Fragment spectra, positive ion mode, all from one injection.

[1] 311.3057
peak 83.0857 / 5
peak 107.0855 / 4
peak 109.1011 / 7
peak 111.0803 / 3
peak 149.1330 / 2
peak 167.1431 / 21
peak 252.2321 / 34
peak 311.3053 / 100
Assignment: Composition C19H39N2O+; not identified further. Estimated probability 0.95. RT = 237 s.
Annotated peaks: m/z 311.3053 C19H39N2O+ (precursor); m/z 252.2321 C16H30NO+ (C3H9N lost); m/z 167.1431 C11H19O+; m/z 149.1330 C11H17+; m/z 111.0803 C7H11O+; m/z 109.1011 C8H13+; m/z 107.0855 C8H11+; m/z 83.0857 C6H11+

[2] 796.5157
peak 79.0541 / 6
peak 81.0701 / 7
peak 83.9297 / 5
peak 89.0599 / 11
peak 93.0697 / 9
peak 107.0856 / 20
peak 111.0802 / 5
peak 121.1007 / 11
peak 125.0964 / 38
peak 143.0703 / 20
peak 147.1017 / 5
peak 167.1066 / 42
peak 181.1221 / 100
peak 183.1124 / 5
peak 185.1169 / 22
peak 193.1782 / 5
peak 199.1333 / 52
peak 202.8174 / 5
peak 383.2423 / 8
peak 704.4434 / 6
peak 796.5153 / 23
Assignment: Level 2: Trinactin | C43H70O12 | [M+NH4]+ | O1C(=O)C(C)C2CCC(CC(CC)OC(=O)C(C)C3CCC(CC(CC)OC(=O)C(C)C4CCC(CC(CC)OC(=O)C(C)C5CCC(CC1C)O5)O4)O3)O2. Class: Phenylpropanoids and polyketides / Macrolides and analogues. RT = 365 s.
Annotated peaks: m/z 796.5153 C43H74NO12+ (precursor); m/z 383.2423 C21H35O6+; m/z 199.1333 C11H19O3+; m/z 185.1169 C10H17O3+; m/z 181.1221 C11H17O2+; m/z 167.1066 C10H15O2+; m/z 143.0703 C7H11O3+; m/z 125.0964 C8H13O+; m/z 121.1007 C9H13+; m/z 111.0802 C7H11O+; m/z 107.0856 C8H11+; m/z 93.0697 C7H9+; m/z 81.0701 C6H9+

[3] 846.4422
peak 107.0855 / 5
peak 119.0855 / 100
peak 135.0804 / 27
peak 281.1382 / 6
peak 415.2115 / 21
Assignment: Unassigned. RT = 290 s

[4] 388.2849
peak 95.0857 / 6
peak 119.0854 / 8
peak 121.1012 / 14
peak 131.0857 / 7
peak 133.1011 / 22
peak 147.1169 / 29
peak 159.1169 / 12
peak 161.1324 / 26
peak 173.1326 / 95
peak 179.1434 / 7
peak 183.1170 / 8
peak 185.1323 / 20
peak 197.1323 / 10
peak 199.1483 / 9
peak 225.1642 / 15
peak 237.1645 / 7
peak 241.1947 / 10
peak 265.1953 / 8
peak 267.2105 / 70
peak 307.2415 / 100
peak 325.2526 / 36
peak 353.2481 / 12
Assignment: C24H38NO3+; most likely C24H34O3 as [M+NH4]+. No structure assigned. Estimated probability 0.84. RT = 323 s.
Annotated peaks: m/z 353.2481 C24H33O2+ (H2O + NH3 lost); m/z 325.2526 C23H33O+ (CH5NO2 lost); m/z 307.2415 C23H31+ (CH7NO3 lost); m/z 267.2105 C20H27+; m/z 241.1947 C18H25+; m/z 225.1642 C17H21+; m/z 199.1483 C15H19+; m/z 197.1323 C15H17+; m/z 185.1323 C14H17+; m/z 183.1170 C14H15+; m/z 179.1434 C12H19O+; m/z 173.1326 C13H17+; m/z 161.1324 C12H17+; m/z 159.1169 C12H15+; m/z 147.1169 C11H15+; m/z 133.1011 C10H13+; m/z 131.0857 C10H11+; m/z 121.1012 C9H13+; m/z 119.0854 C9H11+; m/z 95.0857 C7H11+

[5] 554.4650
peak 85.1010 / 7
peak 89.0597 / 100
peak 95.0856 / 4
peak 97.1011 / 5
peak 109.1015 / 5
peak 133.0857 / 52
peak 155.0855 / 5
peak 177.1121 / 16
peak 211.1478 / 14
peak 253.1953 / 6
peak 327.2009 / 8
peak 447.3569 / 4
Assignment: C29H64NO8+; most likely C29H60O8 as [M+NH4]+. No structure assigned. Estimated probability 0.97. RT = 348 s.
Annotated peaks: m/z 327.2009 C14H31O8+; m/z 253.1953 C19H25+; m/z 211.1478 C16H19+; m/z 155.0855 C12H11+; m/z 109.1015 C8H13+; m/z 97.1011 C7H13+; m/z 95.0856 C7H11+; m/z 85.1010 C6H13+
Candidates for C29H60O8 [M+NH4]+, with the chance of each: CCCCCCCCCCCCCCCOCCOCCOCCOCCOCCOCCOCCO, p=41%; CC(C)CCCC(C)CCCC(C)CCOCCOCCOCCOCCOCCOCCOCCO, p=4%; something else, p=55%

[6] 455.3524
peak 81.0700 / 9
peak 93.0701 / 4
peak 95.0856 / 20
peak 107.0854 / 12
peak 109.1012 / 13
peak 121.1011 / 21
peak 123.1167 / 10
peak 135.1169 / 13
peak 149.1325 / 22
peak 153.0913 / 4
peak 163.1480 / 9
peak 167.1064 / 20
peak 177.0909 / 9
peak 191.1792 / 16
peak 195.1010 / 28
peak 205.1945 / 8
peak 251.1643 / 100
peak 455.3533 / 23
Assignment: Composition C30H47O3+; not identified further. Estimated probability 1.00. RT = 362 s.
Annotated peaks: m/z 455.3533 C30H47O3+ (precursor); m/z 251.1643 C15H23O3+; m/z 205.1945 C15H25+; m/z 195.1010 C11H15O3+; m/z 191.1792 C14H23+; m/z 177.0909 C11H13O2+; m/z 167.1064 C10H15O2+; m/z 163.1480 C12H19+; m/z 153.0913 C9H13O2+; m/z 149.1325 C11H17+; m/z 135.1169 C10H15+; m/z 123.1167 C9H15+; m/z 121.1011 C9H13+; m/z 109.1012 C8H13+; m/z 107.0854 C8H11+; m/z 95.0856 C7H11+; m/z 93.0701 C7H9+; m/z 81.0700 C6H9+
Candidates for C30H46O3 [M+H]+, with the chance of each: CC1=CCCC2(CC(CC(C)C)C3=C(O2)C(C)(C)C(=O)C(C)(C)C3=O)C2CC(C)(C)C2CC1, p=20%; C=C1CCCC2(C)OC3=C(C(=O)C(C)(C)C(=O)C3(C)C)C(CC(C)C)C2CC2C1CC2(C)C, p=16%; CC(C)CC1C2=C(OC3(C)C=C4C(C(C)C)CCC(C)C4CC13)C(C)(C)C(=O)C(C)(C)C2=O, p=12%; C=C1CCC2C(CC(C)C)C3=C(OC2(C)CCC2C1CC2(C)C)C(C)(C)C(=O)C(C)(C)C3=O, p=7%; something else, p=45%

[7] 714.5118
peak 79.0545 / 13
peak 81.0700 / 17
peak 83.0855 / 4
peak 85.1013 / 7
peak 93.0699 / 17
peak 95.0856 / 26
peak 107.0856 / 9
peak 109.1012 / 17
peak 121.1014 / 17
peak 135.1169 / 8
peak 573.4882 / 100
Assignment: Level 3: C39H72NO8P | [M+H]+ | PE 34:3 or isomer. Only the total of carbons and double bonds is known. (phosphatidylethanolamine). RT = 332 s.
Annotated peaks: m/z 573.4882 C37H65O4+; m/z 135.1169 C10H15+; m/z 121.1014 C9H13+; m/z 109.1012 C8H13+; m/z 107.0856 C8H11+; m/z 95.0856 C7H11+; m/z 93.0699 C7H9+

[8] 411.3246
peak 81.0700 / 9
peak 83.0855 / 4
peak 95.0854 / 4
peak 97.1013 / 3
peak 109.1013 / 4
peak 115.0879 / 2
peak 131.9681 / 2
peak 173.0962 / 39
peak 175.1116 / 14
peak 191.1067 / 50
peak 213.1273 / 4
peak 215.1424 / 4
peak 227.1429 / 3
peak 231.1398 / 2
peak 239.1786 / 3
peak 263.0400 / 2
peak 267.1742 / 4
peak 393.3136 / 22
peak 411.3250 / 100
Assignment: Composition C28H43O2+; not identified further. Class: Steroids and steroid derivatives. Estimated probability 1.00. RT = 352 s.
Annotated peaks: m/z 411.3250 C28H43O2+ (precursor); m/z 393.3136 C28H41O+ (H2O lost); m/z 267.1742 C19H23O+; m/z 239.1786 C18H23+; m/z 227.1429 C16H19O+; m/z 215.1424 C15H19O+; m/z 213.1273 C15H17O+; m/z 191.1067 C12H15O2+; m/z 175.1116 C12H15O+; m/z 173.0962 C12H13O+; m/z 109.1013 C8H13+; m/z 97.1013 C7H13+; m/z 95.0854 C7H11+; m/z 83.0855 C6H11+; m/z 81.0700 C6H9+
Candidates, with the chance of each: C=C(CCC(C)C1CCC2C3=C(CCC21C)C1(C)CCC(O)CC1=CC3=O)C(C)C as [M+H]+ (in silico), p=10%; Ergosterol peroxide, CC(C)C(C)C=CC(C)C1CCC2C1(C)CCC1C23C=CC2(CC(O)CCC12C)OO3 as [M+H-H2O]+, p=4%; something else, p=86%

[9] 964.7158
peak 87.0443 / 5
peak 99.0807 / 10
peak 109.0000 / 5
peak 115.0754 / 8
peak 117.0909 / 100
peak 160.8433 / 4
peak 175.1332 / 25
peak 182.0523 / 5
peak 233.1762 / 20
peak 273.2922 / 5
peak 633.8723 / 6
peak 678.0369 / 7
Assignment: Composition C48H102NO17+; not identified further. Class: Organooxygen compounds. Estimated probability 0.96. RT = 322 s.
Annotated peaks: m/z 233.1762 C15H23NO+•; m/z 175.1332 C9H19O3+; m/z 117.0909 C6H13O2+; m/z 115.0754 C6H11O2+; m/z 99.0807 C6H11O+; m/z 87.0443 C4H7O2+

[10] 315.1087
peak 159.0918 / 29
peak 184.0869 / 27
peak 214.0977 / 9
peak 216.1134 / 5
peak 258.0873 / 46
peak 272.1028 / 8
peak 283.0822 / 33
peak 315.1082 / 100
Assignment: C15H15N4O4+; most likely C15H14N4O4 as [M+H]+. No structure assigned. Class: Pteridines and derivatives. Estimated probability 0.97. RT = 158 s.
Annotated peaks: m/z 315.1082 C15H15N4O4+ (precursor); m/z 283.0822 C14H11N4O3+ (CH4O lost); m/z 272.1028 C14H14N3O3+ (HNCO lost); m/z 258.0873 C13H12N3O3+ (C2H3NO lost); m/z 216.1134 C12H14N3O+ (C3HNO3 lost); m/z 214.0977 C12H12N3O+; m/z 184.0869 C11H10N3+; m/z 159.0918 C10H11N2+

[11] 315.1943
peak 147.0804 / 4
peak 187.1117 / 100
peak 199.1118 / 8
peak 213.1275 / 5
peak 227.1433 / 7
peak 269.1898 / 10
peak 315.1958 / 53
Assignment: 1,4a-dimethyl-9-oxo-7-propan-2-yl-3,4,10,10a-tetrahydro-2H-phenanthrene-1-carboxylic acid, C20H26O3, [M+H]+, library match (level 2). SMILES CC(C)c1ccc2c(c1)C(=O)CC1C(C)(C(=O)O)CCCC21C. Class: Lipids and lipid-like molecules > Prenol lipids. RT = 337 s.
Annotated peaks: m/z 315.1958 C20H27O3+ (precursor); m/z 269.1898 C19H25O+ (CH2O2 lost); m/z 227.1433 C16H19O+ (C4H8O2 lost); m/z 213.1275 C15H17O+; m/z 199.1118 C14H15O+; m/z 187.1117 C13H15O+; m/z 147.0804 C10H11O+

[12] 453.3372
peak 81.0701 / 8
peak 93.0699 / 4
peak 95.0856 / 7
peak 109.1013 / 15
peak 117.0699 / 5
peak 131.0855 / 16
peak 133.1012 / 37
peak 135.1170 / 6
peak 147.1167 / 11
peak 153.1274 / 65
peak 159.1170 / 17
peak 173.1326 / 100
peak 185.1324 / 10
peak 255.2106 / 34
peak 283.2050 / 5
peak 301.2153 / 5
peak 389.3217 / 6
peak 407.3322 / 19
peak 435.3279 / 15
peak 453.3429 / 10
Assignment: Composition C30H45O3+; not identified further. Estimated probability 1.00. RT = 336 s.
Annotated peaks: m/z 435.3279 C30H43O2+ (H2O lost); m/z 407.3322 C29H43O+ (CH2O2 lost); m/z 389.3217 C29H41+ (CH2O2 + H2O lost); m/z 301.2153 C20H29O2+; m/z 283.2050 C20H27O+; m/z 255.2106 C19H27+; m/z 185.1324 C14H17+; m/z 173.1326 C13H17+; m/z 159.1170 C12H15+; m/z 153.1274 C10H17O+; m/z 147.1167 C11H15+; m/z 135.1170 C10H15+; m/z 133.1012 C10H13+; m/z 131.0855 C10H11+; m/z 117.0699 C9H9+; m/z 109.1013 C8H13+; m/z 95.0856 C7H11+; m/z 93.0699 C7H9+; m/z 81.0701 C6H9+

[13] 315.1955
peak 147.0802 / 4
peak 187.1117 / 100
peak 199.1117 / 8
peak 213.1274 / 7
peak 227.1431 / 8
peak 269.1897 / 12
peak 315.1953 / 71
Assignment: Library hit: 1,4a-dimethyl-9-oxo-7-propan-2-yl-3,4,10,10a-tetrahydro-2H-phenanthrene-1-carboxylic acid; C20H26O3; [M+H]+; CC(C)c1ccc2c(c1)C(=O)CC1C(C)(C(=O)O)CCCC21C. Class: Lipids and lipid-like molecules / Prenol lipids. RT = 306 s.
Annotated peaks: m/z 315.1953 C20H27O3+ (precursor); m/z 269.1897 C19H25O+ (CH2O2 lost); m/z 227.1431 C16H19O+ (C4H8O2 lost); m/z 213.1274 C15H17O+; m/z 199.1117 C14H15O+; m/z 187.1117 C13H15O+; m/z 147.0802 C10H11O+

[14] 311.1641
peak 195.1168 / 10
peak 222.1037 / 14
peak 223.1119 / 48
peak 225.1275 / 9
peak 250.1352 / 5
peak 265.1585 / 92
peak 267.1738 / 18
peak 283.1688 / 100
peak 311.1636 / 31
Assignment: Composition C20H23O3+; not identified further. Estimated probability 0.97. RT = 312 s.
Annotated peaks: m/z 311.1636 C20H23O3+ (precursor); m/z 283.1688 C19H23O2+ (CO lost); m/z 267.1738 C19H23O+ (CO2 lost); m/z 265.1585 C19H21O+ (CH2O2 lost); m/z 225.1275 C16H17O+ (C4H6O2 lost); m/z 223.1119 C16H15O+ (C4H8O2 lost); m/z 222.1037 C16H14O+•; m/z 195.1168 C15H15+

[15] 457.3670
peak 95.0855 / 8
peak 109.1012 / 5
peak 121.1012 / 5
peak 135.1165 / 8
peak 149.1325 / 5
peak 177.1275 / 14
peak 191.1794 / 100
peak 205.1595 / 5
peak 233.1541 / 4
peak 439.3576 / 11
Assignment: C30H49O3+; most likely C30H48O3 as [M+H]+. No structure assigned. Class: Prenol lipids. Estimated probability 0.88. RT = 359 s.
Annotated peaks: m/z 439.3576 C30H47O2+ (H2O lost); m/z 233.1541 C15H21O2+; m/z 205.1595 C14H21O+; m/z 191.1794 C14H23+; m/z 177.1275 C12H17O+; m/z 149.1325 C11H17+; m/z 135.1165 C10H15+; m/z 121.1012 C9H13+; m/z 109.1012 C8H13+; m/z 95.0855 C7H11+
Candidates for C30H48O3 [M+H]+, with the chance of each: Ursolic acid, CC1CCC2(C(=O)O)CCC3(C)C(=CCC4C5(C)CCC(O)C(C)(C)C5CCC43C)C2C1C, p=24%; CC(C)C1=C2C3CCC4C5(C)CCC(O)C(C)(C)C5CCC4(C)C3(C)CCC2(CO)CC1=O, p=5%; something else, p=71%

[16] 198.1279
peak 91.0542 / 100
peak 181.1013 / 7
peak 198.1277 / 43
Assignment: Composition C14H16N+; not identified further. Class: Benzene and substituted derivatives. Estimated probability 1.00. RT = 148 s.
Annotated peaks: m/z 198.1277 C14H16N+ (precursor); m/z 181.1013 C14H13+ (NH3 lost); m/z 91.0542 C7H7+

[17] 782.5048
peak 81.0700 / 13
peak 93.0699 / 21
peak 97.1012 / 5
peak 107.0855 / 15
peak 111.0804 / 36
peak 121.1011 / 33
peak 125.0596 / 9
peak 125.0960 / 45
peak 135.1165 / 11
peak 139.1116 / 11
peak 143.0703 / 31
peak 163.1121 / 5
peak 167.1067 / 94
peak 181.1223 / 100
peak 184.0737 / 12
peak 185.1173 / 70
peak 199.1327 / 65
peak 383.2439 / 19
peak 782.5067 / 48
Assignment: Neutral formula C42H68O12 ([M+NH4]+); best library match Dinactin, SMILES C1(C)C(=O)OC(CC)CC2CCC(O2)C(C)C(=O)OC(C)CC2CCC(O2)C(C)C(=O)OC(CC)CC2CCC(O2)C(C)C(=O)OC(C)CC2CCC1O2. No standard was run, so an isomer is possible. Compound class: Macrolides and analogues. RT = 358 s.
Annotated peaks: m/z 782.5067 C42H72NO12+ (precursor); m/z 383.2439 C21H35O6+; m/z 199.1327 C11H19O3+; m/z 185.1173 C10H17O3+; m/z 181.1223 C11H17O2+; m/z 167.1067 C10H15O2+; m/z 163.1121 C11H15O+; m/z 143.0703 C7H11O3+; m/z 139.1116 C9H15O+; m/z 125.0960 C8H13O+; m/z 125.0596 C7H9O2+; m/z 121.1011 C9H13+; m/z 111.0804 C7H11O+; m/z 107.0855 C8H11+; m/z 97.1012 C7H13+; m/z 93.0699 C7H9+; m/z 81.0700 C6H9+

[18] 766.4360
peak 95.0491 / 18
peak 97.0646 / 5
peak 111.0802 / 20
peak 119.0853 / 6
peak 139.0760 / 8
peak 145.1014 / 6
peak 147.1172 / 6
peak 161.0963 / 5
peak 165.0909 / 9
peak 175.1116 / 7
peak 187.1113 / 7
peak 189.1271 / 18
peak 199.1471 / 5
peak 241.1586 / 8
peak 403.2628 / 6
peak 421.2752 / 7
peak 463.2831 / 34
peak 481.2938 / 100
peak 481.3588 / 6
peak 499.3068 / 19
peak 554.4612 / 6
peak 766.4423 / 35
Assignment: C40H64NO13+; most likely C40H60O13 as [M+NH4]+. No structure assigned. Class: Steroids and steroid derivatives. Estimated probability 0.93. RT = 222 s.
Annotated peaks: m/z 766.4423 C40H64NO13+ (precursor); m/z 499.3068 C30H43O6+; m/z 481.2938 C30H41O5+; m/z 421.2752 C28H37O3+; m/z 403.2628 C28H35O2+; m/z 241.1586 C17H21O+; m/z 199.1471 C15H19+; m/z 189.1271 C13H17O+; m/z 187.1113 C13H15O+; m/z 175.1116 C12H15O+; m/z 165.0909 C10H13O2+; m/z 161.0963 C11H13O+; m/z 147.1172 C11H15+; m/z 145.1014 C11H13+; m/z 139.0760 C8H11O2+; m/z 119.0853 C9H11+; m/z 111.0802 C7H11O+; m/z 97.0646 C6H9O+; m/z 95.0491 C6H7O+

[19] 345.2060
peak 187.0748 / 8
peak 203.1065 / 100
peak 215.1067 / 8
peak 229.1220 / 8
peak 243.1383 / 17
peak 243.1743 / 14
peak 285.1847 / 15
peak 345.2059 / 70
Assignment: C21H29O4+; most likely C21H28O4 as [M+H]+. No structure assigned. Class: Prenol lipids. Estimated probability 0.99. RT = 294 s.
Annotated peaks: m/z 345.2059 C21H29O4+ (precursor); m/z 285.1847 C19H25O2+ (C2H4O2 lost); m/z 243.1743 C17H23O+; m/z 243.1383 C16H19O2+; m/z 229.1220 C15H17O2+; m/z 215.1067 C14H15O2+; m/z 203.1065 C13H15O2+; m/z 187.0748 C12H11O2+
Candidates for C21H28O4 [M+H]+, with the chance of each: COC(=O)C1(C)CCCC2(C)c3cc(O)c(C(C)C)cc3C(=O)CC12, p=13%; COC(=O)C1(C)CCCC2(C)c3cc(OC)c(C(C)=O)cc3CCC12, p=10%; COC(=O)C1(C)CCCC2(C)c3ccc(C(C)C)cc3OC(=O)CC12, p=5%; something else, p=72%

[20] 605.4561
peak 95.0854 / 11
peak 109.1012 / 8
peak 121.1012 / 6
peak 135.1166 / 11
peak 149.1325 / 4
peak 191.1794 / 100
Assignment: Composition C40H61O4+; not identified further. Class: Prenol lipids. Estimated probability 0.99. RT = 361 s.
Annotated peaks: m/z 191.1794 C14H23+; m/z 149.1325 C11H17+; m/z 135.1166 C10H15+; m/z 121.1012 C9H13+; m/z 109.1012 C8H13+; m/z 95.0854 C7H11+

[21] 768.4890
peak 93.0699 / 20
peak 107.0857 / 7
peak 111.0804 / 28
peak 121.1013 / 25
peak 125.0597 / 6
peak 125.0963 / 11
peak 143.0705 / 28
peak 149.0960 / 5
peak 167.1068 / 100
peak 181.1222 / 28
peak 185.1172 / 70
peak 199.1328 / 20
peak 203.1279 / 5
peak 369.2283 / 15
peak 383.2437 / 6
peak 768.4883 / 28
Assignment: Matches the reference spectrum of Monactin. Formula C41H66O12, ion [M+NH4]+, structure O1C2CCC1C(C)C(=O)OC(C)CC1CCC(O1)C(C)C(=O)OC(C)CC1CCC(O1)C(C)C(=O)OC(CC)CC1CCC(O1)C(C)C(=O)OC(C)C2. (Macrolides and analogues). RT = 353 s.
Annotated peaks: m/z 768.4883 C41H70NO12+ (precursor); m/z 383.2437 C21H35O6+; m/z 369.2283 C20H33O6+; m/z 203.1279 C10H19O4+; m/z 199.1328 C11H19O3+; m/z 185.1172 C10H17O3+; m/z 181.1222 C11H17O2+; m/z 167.1068 C10H15O2+; m/z 149.0960 C10H13O+; m/z 143.0705 C7H11O3+; m/z 125.0963 C8H13O+; m/z 125.0597 C7H9O2+; m/z 121.1013 C9H13+; m/z 111.0804 C7H11O+; m/z 107.0857 C8H11+; m/z 93.0699 C7H9+

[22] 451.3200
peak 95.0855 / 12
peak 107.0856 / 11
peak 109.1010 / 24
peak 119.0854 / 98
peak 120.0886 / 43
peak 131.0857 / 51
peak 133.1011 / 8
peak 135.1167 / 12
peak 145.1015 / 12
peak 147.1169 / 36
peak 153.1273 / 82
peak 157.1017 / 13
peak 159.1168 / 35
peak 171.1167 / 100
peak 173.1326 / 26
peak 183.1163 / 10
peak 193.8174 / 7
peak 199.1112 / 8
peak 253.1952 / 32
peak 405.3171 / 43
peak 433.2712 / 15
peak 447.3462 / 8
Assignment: Composition C30H43O3+; not identified further. Class: Prenol lipids. Estimated probability 1.00. RT = 315 s.
Annotated peaks: m/z 405.3171 C29H41O+ (CH2O2 lost); m/z 253.1952 C19H25+; m/z 199.1112 C14H15O+; m/z 183.1163 C14H15+; m/z 173.1326 C13H17+; m/z 171.1167 C13H15+; m/z 159.1168 C12H15+; m/z 157.1017 C12H13+; m/z 153.1273 C10H17O+; m/z 147.1169 C11H15+; m/z 145.1015 C11H13+; m/z 135.1167 C10H15+; m/z 133.1011 C10H13+; m/z 131.0857 C10H11+; m/z 119.0854 C9H11+; m/z 109.1010 C8H13+; m/z 107.0856 C8H11+; m/z 95.0855 C7H11+

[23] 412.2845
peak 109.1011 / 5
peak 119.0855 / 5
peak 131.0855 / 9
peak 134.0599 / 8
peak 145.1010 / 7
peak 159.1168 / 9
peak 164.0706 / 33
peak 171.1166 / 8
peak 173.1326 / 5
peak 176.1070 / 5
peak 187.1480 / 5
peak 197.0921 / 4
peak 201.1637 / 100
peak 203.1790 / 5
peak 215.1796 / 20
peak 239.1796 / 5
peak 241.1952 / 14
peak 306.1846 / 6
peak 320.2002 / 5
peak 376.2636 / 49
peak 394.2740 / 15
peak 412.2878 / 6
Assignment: Composition C26H38NO3+; not identified further. Estimated probability 0.99. RT = 330 s.
Annotated peaks: m/z 412.2878 C26H38NO3+ (precursor); m/z 394.2740 C26H36NO2+ (H2O lost); m/z 376.2636 C26H34NO+ (2 H2O lost); m/z 241.1952 C18H25+; m/z 239.1796 C18H23+; m/z 215.1796 C16H23+; m/z 203.1790 C15H23+; m/z 201.1637 C15H21+; m/z 187.1480 C14H19+; m/z 176.1070 C11H14NO+; m/z 173.1326 C13H17+; m/z 171.1166 C13H15+; m/z 164.0706 C9H10NO2+; m/z 159.1168 C12H15+; m/z 145.1010 C11H13+; m/z 134.0599 C8H8NO+; m/z 131.0855 C10H11+; m/z 119.0855 C9H11+; m/z 109.1011 C8H13+

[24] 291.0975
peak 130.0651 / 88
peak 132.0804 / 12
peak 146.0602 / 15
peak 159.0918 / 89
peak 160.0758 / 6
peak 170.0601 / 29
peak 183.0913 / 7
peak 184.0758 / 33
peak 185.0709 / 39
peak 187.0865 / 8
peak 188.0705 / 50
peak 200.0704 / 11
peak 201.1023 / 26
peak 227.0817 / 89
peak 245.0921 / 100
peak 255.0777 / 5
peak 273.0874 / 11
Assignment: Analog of 3-hydroxypropionyl tryptophan (O=C(CCO)NC(Cc1c[nH]c2ccccc12)C(=O)O); mass difference +13.9793, +O -H2. 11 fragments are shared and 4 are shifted. So [M+H]+ of C14H14N2O5. The scaffold is a hypothesis. RT = 147 s.
Annotated peaks: m/z 273.0874 C14H13N2O4+ (H2O lost); m/z 255.0777 C14H11N2O3+ (2 H2O lost); m/z 245.0921 C13H13N2O3+ (CH2O2 lost); m/z 227.0817 C13H11N2O2+ (CH2O2 + H2O lost); m/z 188.0705 C11H10NO2+; m/z 187.0865 C11H11N2O+; m/z 184.0758 C12H10NO+; m/z 170.0601 C11H8NO+; m/z 160.0758 C10H10NO+; m/z 159.0918 C10H11N2+; m/z 146.0602 C9H8NO+; m/z 132.0804 C9H10N+; m/z 130.0651 C9H8N+

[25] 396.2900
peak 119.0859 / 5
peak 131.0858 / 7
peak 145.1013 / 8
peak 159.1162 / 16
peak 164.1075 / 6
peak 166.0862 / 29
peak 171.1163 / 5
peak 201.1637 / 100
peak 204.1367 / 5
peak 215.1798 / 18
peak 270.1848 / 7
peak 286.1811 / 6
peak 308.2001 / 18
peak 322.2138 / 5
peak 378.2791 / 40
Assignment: Composition C26H38NO2+; not identified further. Class: Prenol lipids. Estimated probability 0.98. RT = 340 s.
Annotated peaks: m/z 378.2791 C26H36NO+ (H2O lost); m/z 308.2001 C21H26NO+ (C5H12O lost); m/z 286.1811 C18H24NO2+; m/z 270.1848 C18H24NO+; m/z 215.1798 C16H23+; m/z 201.1637 C15H21+; m/z 171.1163 C13H15+; m/z 166.0862 C9H12NO2+; m/z 164.1075 C10H14NO+; m/z 159.1162 C12H15+; m/z 145.1013 C11H13+; m/z 131.0858 C10H11+; m/z 119.0859 C9H11+
Candidates, with the chance of each: myceliothermophin E, CC=C(C)C1C(C)=CC2(C)CC(C)CCC2C1C(=O)C1=CC(=CC(C)C)NC1=O as [M+H]+, p=22%; CC=C(C)C1C(C)=CC2(C)CC(C)(O)CCC2C1C(=O)C1=CC(CC(C)C)NC1=O as [M+H-H2O]+ (in silico), p=13%; something else, p=65%

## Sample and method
Source: Cucumis melo
Instrument: q-exactive
Time: 45 days plant
Treatment: untreated seeds (control)
Material: root
Project: Bacterized plants 2 - control and 3610
Tags: Bacillus, melon
